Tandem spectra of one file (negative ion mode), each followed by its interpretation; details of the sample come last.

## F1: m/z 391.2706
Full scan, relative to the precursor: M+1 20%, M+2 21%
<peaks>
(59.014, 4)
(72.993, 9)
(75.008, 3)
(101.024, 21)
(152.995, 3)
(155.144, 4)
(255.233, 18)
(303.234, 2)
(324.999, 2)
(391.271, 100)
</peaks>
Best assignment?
Composition C20H39O7-; not identified further. Likely class: Carboxylic acids and derivatives. Confidence 0.99. Eluted at 811 s. Energy setting: 30.
Assigned peaks: 59.014: C2H3O2-; 72.993: C2HO3-; 75.008: C2H3O3-; 101.024: C4H5O3-; 155.144: C10H19O-; 255.233: C16H31O2-; 391.271: precursor

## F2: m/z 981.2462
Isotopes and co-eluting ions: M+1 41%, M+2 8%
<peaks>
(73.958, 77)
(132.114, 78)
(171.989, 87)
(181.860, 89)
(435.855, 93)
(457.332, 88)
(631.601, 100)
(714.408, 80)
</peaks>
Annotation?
Unknown. Eluted at 816 s. Energy setting: 30.

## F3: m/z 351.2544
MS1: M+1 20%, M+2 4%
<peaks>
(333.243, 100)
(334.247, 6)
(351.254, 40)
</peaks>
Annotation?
Ion C21H35O4-, likely [M-H]- of C21H36O4; structure open. Confidence 0.95. Eluted at 819 s. Energy setting: 30.
Assigned peaks: 333.243: C21H33O3- loss of H2O; 351.254: precursor

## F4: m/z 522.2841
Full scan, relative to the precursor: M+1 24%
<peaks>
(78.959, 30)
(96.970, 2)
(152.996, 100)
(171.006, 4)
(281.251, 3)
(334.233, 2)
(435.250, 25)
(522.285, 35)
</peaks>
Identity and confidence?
LPS 18:1, C24H46NO9P, [M-H]- (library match). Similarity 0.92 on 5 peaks. Eluted at 819 s. Energy setting: 30.
Assigned peaks: 78.959: O3P-; 96.970: H2O4P-; 152.996: C3H6O5P-; 171.006: C3H8O6P-; 435.250: C21H40O7P- loss of C3H5NO2; 522.285: precursor

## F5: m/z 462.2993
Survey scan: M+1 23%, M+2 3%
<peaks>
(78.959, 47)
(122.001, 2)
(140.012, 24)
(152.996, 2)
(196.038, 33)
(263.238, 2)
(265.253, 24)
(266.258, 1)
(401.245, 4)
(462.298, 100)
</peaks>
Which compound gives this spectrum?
Composition C23H45NO6P-; not identified further. Likely class: Glycerophospholipids. Confidence 1.00. Eluted at 822 s. Energy setting: 30.
Assigned peaks: 78.959: O3P-; 140.012: C2H7NO4P-; 152.996: C3H6O5P-; 196.038: C5H11NO5P-; 265.253: C18H33O-; 401.245: C21H38O5P- loss of C2H7NO; 462.298: precursor

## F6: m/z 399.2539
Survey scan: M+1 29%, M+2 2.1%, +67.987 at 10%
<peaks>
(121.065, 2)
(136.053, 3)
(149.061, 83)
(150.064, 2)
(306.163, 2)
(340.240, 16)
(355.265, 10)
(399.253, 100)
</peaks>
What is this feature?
Ion C25H35O4-, likely [M-H]- of C25H36O4; structure open. Confidence 0.97. Eluted at 824 s. Energy setting: 30.
Assigned peaks: 149.061: C9H9O2-; 340.240: C23H32O2-•; 355.265: C24H35O2- loss of CO2; 399.253: precursor

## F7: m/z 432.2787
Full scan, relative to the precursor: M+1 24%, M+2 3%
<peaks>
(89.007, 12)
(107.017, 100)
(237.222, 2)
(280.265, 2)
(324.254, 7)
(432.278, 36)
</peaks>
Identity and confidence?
Ion C22H42NO5S-, likely [M-H]- of C22H43NO5S; structure open. Confidence 0.97. Eluted at 828 s. Energy setting: 30.
Assigned peaks: 89.007: C3H5OS-; 107.017: C3H7O2S-; 324.254: C19H34NO3-; 432.278: precursor
Ranked candidates for C22H43NO5S [M-H]-: 49% CCCCCCCCCCCCCCCC(=O)NC(CSCC(O)CO)C(=O)O; 6% CCCCCCCCCCCCCCCC(=O)NC(CSC(CO)CO)C(=O)O; 45% none of these

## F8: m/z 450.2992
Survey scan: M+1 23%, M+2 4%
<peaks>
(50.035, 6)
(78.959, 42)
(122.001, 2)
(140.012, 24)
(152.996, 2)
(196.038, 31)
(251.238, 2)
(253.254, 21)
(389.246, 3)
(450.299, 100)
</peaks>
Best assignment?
Composition C22H45NO6P-; not identified further. Likely class: Glycerophospholipids. Confidence 1.00. Eluted at 832 s. Energy setting: 30.
Assigned peaks: 78.959: O3P-; 122.001: C2H5NO3P-; 140.012: C2H7NO4P-; 152.996: C3H6O5P-; 196.038: C5H11NO5P-; 251.238: C17H31O-; 253.254: C17H33O-; 389.246: C20H38O5P- loss of C2H7NO; 450.299: precursor

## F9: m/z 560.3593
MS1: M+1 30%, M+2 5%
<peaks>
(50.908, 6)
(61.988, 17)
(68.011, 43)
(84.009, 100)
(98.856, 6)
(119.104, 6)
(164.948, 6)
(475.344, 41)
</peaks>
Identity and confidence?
Unknown. Eluted at 833 s. Energy setting: 30.

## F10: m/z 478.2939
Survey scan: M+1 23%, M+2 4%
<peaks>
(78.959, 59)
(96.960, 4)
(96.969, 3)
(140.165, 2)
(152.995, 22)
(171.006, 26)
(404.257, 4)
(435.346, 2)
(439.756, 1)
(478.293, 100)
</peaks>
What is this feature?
Ion C23H45NO7P-, likely [M-H]- of C23H46NO7P; structure open. Likely class: Glycerophospholipids. Confidence 0.99. Eluted at 836 s. Energy setting: 30.
Assigned peaks: 78.959: O3P-; 96.969: H2O4P-; 152.995: C3H6O5P-; 171.006: C3H8O6P-; 404.257: C20H39NO5P- loss of C3H6O2; 478.293: precursor
Ranked candidates for C23H46NO7P [M-H]-: 49% GP-NAE 18:1, CCCCCCCCC=CCCCCCCCC(=O)NCCOP(=O)(O)OCC(O)CO; 8% CCCCCCCCC=CCCCCCCCC(=O)C(CN)OP(=O)(O)OCC(O)CO; 43% none of these

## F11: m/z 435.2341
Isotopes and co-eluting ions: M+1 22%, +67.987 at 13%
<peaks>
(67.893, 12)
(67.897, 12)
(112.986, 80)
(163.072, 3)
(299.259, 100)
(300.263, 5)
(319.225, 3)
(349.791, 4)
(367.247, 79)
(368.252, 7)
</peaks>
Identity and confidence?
Not annotated. Eluted at 837 s. Energy setting: 30.

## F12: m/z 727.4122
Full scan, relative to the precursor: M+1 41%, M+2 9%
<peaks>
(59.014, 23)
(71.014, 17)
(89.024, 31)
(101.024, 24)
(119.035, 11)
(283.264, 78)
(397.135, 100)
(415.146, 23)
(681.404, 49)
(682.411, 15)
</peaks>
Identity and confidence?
Composition C34H63O16-; not identified further. Confidence 0.96. Eluted at 838 s. Energy setting: 30.
Assigned peaks: 59.014: C2H3O2-; 71.014: C3H3O2-; 89.024: C3H5O3-; 101.024: C4H5O3-; 119.035: C4H7O4-; 283.264: C18H35O2-; 397.135: C15H25O12-; 415.146: C15H27O13-; 681.404: C33H61O14- loss of CH2O2

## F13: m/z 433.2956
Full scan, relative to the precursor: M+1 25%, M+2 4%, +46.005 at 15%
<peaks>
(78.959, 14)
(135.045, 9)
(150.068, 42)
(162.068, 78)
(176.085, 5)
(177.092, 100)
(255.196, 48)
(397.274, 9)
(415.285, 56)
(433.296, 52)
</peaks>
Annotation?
Composition C26H41O5-; not identified further. Confidence 0.98. Eluted at 839 s. Energy setting: 30.
Assigned peaks: 135.045: C8H7O2-; 150.068: C9H10O2-•; 162.068: C10H10O2-•; 177.092: C11H13O2-; 255.196: C15H27O3-; 397.274: C26H37O3- loss of 2 H2O; 415.285: C26H39O4- loss of H2O; 433.296: precursor

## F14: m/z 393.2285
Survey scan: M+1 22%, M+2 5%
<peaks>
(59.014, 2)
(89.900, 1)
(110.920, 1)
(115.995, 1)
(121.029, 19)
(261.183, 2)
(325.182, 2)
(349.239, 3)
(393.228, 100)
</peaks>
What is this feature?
Ion C22H33O6-, likely [M-H]- of C22H34O6; structure open. Likely class: Benzene and substituted derivatives. Confidence 0.97. Eluted at 844 s. Energy setting: 30.
Assigned peaks: 59.014: C2H3O2-; 121.029: C7H5O2-; 349.239: C21H33O4- loss of CO2; 393.228: precursor

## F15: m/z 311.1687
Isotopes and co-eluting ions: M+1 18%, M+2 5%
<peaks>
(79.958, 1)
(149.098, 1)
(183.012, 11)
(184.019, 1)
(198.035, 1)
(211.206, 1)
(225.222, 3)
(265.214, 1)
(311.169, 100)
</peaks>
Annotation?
Ion C17H27O3S-, likely [M-H]- of C17H28O3S; structure open. Likely class: Benzene and substituted derivatives. Confidence 0.95. Eluted at 850 s. Energy setting: 30.
Assigned peaks: 149.098: C10H13O-; 183.012: C8H7O3S-; 184.019: C8H8O3S-•; 211.206: C14H27O- loss of C3O2S; 311.169: precursor
Ranked candidates for C17H28O3S [M-H]-: 13% 4-undecan-3-ylbenzenesulfonic acid, CCCCCCCCC(CC)c1ccc(S(=O)(=O)O)cc1; 11% 4-undecan-6-ylbenzenesulfonic acid, CCCCCC(CCCCC)c1ccc(S(=O)(=O)O)cc1; 7% C11-LAS, CCCCCCC(CCCC)c1ccc(S(=O)(=O)O)cc1; 7% 4-undecan-2-ylbenzenesulfonic acid, CCCCCCCCCC(C)c1ccc(S(=O)(=O)O)cc1; 62% none of these

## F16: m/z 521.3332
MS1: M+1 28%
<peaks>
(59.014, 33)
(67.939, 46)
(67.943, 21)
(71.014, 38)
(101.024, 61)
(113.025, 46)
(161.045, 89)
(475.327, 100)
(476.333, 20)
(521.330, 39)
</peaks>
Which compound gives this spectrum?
Composition C26H49O10-; not identified further. Confidence 0.97. Eluted at 857 s. Energy setting: 30.
Assigned peaks: 59.014: C2H3O2-; 71.014: C3H3O2-; 101.024: C4H5O3-; 113.025: C5H5O3-; 161.045: C6H9O5-; 475.327: C25H47O8- loss of CH2O2; 521.330: precursor

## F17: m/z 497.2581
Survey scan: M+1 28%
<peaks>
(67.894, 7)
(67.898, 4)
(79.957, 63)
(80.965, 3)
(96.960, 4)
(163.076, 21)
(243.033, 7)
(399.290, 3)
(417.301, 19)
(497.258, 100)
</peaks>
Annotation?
Ion C26H41O7S-, likely [M-H]- of C26H42O7S; structure open. Confidence 0.99. Eluted at 857 s. Energy setting: 30.
Assigned peaks: 80.965: HO3S-; 96.960: HO4S-; 163.076: C10H11O2-; 243.033: C10H11O5S-; 399.290: C26H39O3- loss of H2O4S; 417.301: C26H41O4- loss of SO3; 497.258: precursor
Ranked candidates for C26H42O7S [M-H]-: 21% Cc1c(C)c2c(c(C)c1OS(=O)(=O)O)CCC(C)(CCCC(C)CCCC(C)CCC(=O)O)O2 (in silico); 79% none of these

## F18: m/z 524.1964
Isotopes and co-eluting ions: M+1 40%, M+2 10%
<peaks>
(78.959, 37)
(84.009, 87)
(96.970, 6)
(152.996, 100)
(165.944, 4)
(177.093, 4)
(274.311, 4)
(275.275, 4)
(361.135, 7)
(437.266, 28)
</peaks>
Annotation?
No annotation. Eluted at 857 s. Energy setting: 30.

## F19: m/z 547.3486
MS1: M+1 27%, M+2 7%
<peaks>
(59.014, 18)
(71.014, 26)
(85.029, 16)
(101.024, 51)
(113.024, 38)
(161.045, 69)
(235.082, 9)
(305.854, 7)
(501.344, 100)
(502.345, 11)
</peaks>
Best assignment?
Composition C28H51O10-; not identified further. Confidence 1.00. Eluted at 865 s. Energy setting: 30.
Assigned peaks: 59.014: C2H3O2-; 71.014: C3H3O2-; 85.029: C4H5O2-; 101.024: C4H5O3-; 113.024: C5H5O3-; 161.045: C6H9O5-; 235.082: C9H15O7-; 501.344: C27H49O8- loss of CH2O2

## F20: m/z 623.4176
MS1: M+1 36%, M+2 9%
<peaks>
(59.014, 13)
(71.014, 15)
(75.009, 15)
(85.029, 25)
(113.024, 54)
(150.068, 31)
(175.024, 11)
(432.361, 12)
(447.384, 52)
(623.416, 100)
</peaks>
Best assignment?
Composition C35H59O9-; not identified further. Confidence 0.99. Eluted at 866 s. Energy setting: 30.
Assigned peaks: 59.014: C2H3O2-; 71.014: C3H3O2-; 75.009: C2H3O3-; 85.029: C4H5O2-; 113.024: C5H5O3-; 150.068: C9H10O2-•; 175.024: C6H7O6-; 432.361: C28H48O3-•; 447.384: C29H51O3-; 623.416: precursor

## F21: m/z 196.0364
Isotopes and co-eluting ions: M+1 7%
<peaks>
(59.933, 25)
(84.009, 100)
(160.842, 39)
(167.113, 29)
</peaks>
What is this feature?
Composition C7H6N3O4-; not identified further. Confidence 0.92. Eluted at 880 s. Energy setting: 30.
Assigned peaks: 84.009: C3H2NO2-
Ranked candidates for C7H7N3O4 [M-H]-: 28% 4-amino-2,6-dinitrotoluene, Cc1c([N+](=O)[O-])cc(N)cc1[N+](=O)[O-]; 4% nihydrazone, CC(=O)NN=Cc1ccc([N+](=O)[O-])o1; 68% none of these

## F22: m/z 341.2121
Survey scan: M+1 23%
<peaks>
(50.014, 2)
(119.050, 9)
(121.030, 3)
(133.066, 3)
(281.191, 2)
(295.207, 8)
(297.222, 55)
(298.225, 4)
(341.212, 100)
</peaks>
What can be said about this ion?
Composition C22H29O3-; not identified further. Confidence 0.99. Eluted at 881 s. Energy setting: 30.
Assigned peaks: 119.050: C8H7O-; 121.030: C7H5O2-; 133.066: C9H9O-; 295.207: C21H27O- loss of CH2O2; 297.222: C21H29O- loss of CO2; 341.212: precursor

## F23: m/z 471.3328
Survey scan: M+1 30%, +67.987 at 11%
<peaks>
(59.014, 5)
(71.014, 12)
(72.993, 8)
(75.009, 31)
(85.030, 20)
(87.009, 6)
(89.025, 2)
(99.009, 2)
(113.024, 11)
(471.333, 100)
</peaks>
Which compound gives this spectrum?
Best ion formula, uncertain: C26H47O7-. Confidence 0.90. Eluted at 887 s. Energy setting: 30.
Assigned peaks: 59.014: C2H3O2-; 71.014: C3H3O2-; 72.993: C2HO3-; 75.009: C2H3O3-; 85.030: C4H5O2-; 87.009: C3H3O3-; 89.025: C3H5O3-; 99.009: C4H3O3-; 113.024: C5H5O3-; 471.333: precursor

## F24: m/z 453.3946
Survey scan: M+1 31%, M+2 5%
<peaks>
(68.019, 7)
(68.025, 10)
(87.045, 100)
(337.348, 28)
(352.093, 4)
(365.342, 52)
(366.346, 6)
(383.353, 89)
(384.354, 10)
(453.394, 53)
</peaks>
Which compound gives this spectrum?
Composition C28H53O4-; not identified further. Confidence 1.00. Eluted at 915 s. Energy setting: 30.
Assigned peaks: 87.045: C4H7O2-; 337.348: C23H45O-; 365.342: C24H45O2- loss of C4H8O2; 383.353: C24H47O3- loss of C4H6O; 453.394: precursor

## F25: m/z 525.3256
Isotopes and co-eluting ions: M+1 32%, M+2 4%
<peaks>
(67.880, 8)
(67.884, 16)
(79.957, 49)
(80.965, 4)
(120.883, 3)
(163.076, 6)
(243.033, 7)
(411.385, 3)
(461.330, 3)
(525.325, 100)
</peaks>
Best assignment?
Ion C29H49O6S-, likely [M-H]- of C29H50O6S; structure open. Likely class: Prenol lipids. Confidence 0.95. Eluted at 965 s. Energy setting: 30.
Assigned peaks: 80.965: HO3S-; 163.076: C10H11O2-; 243.033: C10H11O5S-; 525.325: precursor
Ranked candidates for C29H50O6S [M-H]-: 6% Cc1c(C)c2c(c(C)c1O)CC(OS(=O)(=O)O)C(C)(CCCC(C)CCCC(C)CCCC(C)C)O2; 5% Cc1c(C)c2c(c(C)c1OS(=O)(=O)O)CCC(C)(CCCC(C)CCCC(C)CCCC(C)CO)O2 (in silico); 3% Cc1c(C)c2c(c(C)c1OS(=O)(=O)O)CC(O)C(C)(CCCC(C)CCCC(C)CCCC(C)C)O2 (in silico); 86% none of these

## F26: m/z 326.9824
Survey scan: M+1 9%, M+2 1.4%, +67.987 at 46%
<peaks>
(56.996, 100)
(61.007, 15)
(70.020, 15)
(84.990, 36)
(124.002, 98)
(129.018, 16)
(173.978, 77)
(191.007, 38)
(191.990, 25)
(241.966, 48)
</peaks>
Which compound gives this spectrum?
Unknown. Eluted at 1076 s. Energy setting: 30.

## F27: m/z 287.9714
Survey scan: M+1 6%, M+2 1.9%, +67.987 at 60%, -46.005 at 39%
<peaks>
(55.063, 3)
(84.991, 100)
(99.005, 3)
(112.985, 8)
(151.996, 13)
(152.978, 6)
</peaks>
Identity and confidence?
The ion is best explained as C5H6BrF3N5O-. Eluted at 1079 s. Energy setting: 30.
Assigned peaks: 84.991: CF3O-

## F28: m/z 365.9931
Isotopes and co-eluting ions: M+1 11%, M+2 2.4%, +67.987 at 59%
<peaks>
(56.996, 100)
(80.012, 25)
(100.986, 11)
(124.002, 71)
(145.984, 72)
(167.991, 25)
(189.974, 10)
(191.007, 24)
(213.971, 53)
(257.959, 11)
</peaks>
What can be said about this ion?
Not annotated. Eluted at 1080 s. Energy setting: 30.

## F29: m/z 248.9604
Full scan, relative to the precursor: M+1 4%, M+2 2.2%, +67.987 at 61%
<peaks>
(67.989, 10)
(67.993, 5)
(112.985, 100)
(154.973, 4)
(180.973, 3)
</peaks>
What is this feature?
Unknown. Eluted at 1081 s. Energy setting: 30.

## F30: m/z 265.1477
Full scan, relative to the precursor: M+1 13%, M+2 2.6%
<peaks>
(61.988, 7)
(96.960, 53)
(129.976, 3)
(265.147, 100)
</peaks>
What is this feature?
Composition C12H25O4S-; not identified further. Likely class: Organic sulfuric acids and derivatives. Confidence 1.00. Eluted at 1081 s. Energy setting: 30.
Assigned peaks: 96.960: HO4S-; 265.147: precursor

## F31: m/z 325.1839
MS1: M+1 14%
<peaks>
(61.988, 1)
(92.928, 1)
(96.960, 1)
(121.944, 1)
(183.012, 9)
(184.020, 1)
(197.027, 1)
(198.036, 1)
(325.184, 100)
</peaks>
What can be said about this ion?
Ion C18H29O3S-, likely [M-H]- of C18H30O3S; structure open. Likely class: Benzene and substituted derivatives. Confidence 0.98. Eluted at 1082 s. Energy setting: 30.
Assigned peaks: 183.012: C8H7O3S-; 184.020: C8H8O3S-•; 197.027: C9H9O3S-; 325.184: precursor
Ranked candidates for C18H30O3S [M-H]-: 19% 4-dodecan-3-ylbenzenesulfonic acid, CCCCCCCCCC(CC)c1ccc(S(=O)(=O)O)cc1; 10% 4-dodecan-2-ylbenzenesulfonic acid, CCCCCCCCCCC(C)c1ccc(S(=O)(=O)O)cc1; 5% Dodecylbenzenesulfonic acid, CCCCCCCCCCCCc1ccc(S(=O)(=O)O)cc1; 66% none of these

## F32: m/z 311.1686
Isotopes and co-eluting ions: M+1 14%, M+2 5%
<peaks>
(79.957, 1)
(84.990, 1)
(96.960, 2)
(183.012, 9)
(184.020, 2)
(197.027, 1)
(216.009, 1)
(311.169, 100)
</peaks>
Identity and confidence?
Ion C17H27O3S-, likely [M-H]- of C17H28O3S; structure open. Likely class: Benzene and substituted derivatives. Confidence 0.98. Eluted at 1083 s. Energy setting: 30.
Assigned peaks: 183.012: C8H7O3S-; 184.020: C8H8O3S-•; 197.027: C9H9O3S-; 311.169: precursor

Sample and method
MS platform: Thermo Scientific Q Exactive Plus
Repository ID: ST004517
